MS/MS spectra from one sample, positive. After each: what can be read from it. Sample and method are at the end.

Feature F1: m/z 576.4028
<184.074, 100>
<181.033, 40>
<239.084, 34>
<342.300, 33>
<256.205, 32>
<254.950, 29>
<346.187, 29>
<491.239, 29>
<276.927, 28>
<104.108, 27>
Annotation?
Fragments are those of a lysophosphatidylcholine. Mass fits LPC 22:2, C30H58NO7P, as [M+H]+. tR 7.8 min.
Peak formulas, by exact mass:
- 104.108 C5H14NO+
- 184.074 C5H15NO4P+
- 239.084 C12H16O3P+
- 256.205 C18H26N+
- 342.300 C20H40NO3+

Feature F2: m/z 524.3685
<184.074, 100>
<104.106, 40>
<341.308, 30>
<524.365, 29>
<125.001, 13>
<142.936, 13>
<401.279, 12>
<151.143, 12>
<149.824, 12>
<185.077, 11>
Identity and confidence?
[M+H]+ of LPC 18:0, C26H54NO7P (rule-based lipid annotation). Branching and the place of the chain on the backbone are not determined. tR 8.0 min.
Peak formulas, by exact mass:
- 104.106 C5H14NO+
- 184.074 C5H15NO4P+
- 341.308 C24H39N+•
- 524.365 C26H55NO7P+ (precursor)

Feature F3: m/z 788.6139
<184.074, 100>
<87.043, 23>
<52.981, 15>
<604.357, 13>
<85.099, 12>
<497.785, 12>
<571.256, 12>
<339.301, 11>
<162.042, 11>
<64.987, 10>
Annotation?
Lipid: PC 36:1 (C44H86NO8P, [M+H]+). tR 9.0 min.
Peak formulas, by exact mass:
- 64.987 HO4+
- 184.074 C5H15NO4P+

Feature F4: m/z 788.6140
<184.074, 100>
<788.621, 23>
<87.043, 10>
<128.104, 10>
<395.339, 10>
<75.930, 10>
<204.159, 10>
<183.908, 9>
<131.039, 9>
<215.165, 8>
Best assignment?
Fragments are those of a phosphatidylcholine. Mass fits PC 36:1, C44H86NO8P, as [M+H]+. tR 9.3 min.
Peak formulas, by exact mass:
- 87.043 C4H7O2+
- 184.074 C5H15NO4P+
- 204.159 C10H22NO3+
- 215.165 C12H23O3+
- 788.621 C44H87NO8P+ (precursor)

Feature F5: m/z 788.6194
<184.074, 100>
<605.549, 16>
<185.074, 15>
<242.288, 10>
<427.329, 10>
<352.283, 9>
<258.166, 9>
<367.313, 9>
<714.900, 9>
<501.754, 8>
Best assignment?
PC 36:1, C44H86NO8P, [M+H]+; phosphatidylcholine by its class-specific fragments. tR 9.3 min.
Peak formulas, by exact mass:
- 184.074 C5H15NO4P+
- 605.549 C39H73O4+ (C5H14NO4P lost)

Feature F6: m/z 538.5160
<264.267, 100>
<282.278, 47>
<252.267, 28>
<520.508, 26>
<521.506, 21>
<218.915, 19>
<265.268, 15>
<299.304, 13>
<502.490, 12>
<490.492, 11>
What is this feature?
ceramide; Cer 18:1;O2/16:0; C34H67NO3; [M+H]+. tR 12.7 min.
Peak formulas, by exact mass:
- 282.278 C18H36NO+
- 520.508 C34H66NO2+ (H2O lost)

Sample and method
Species: Mus musculus
Mass spectrometer: maXis
Material: duodenum tissue
Genotype: specific pathogen free
Method: C18 reverse phase, ESI positive, maXis impact HD
Extract: methanol-water (7:3)
Dataset: GF vs. SPF Mouse Duodenum
Repository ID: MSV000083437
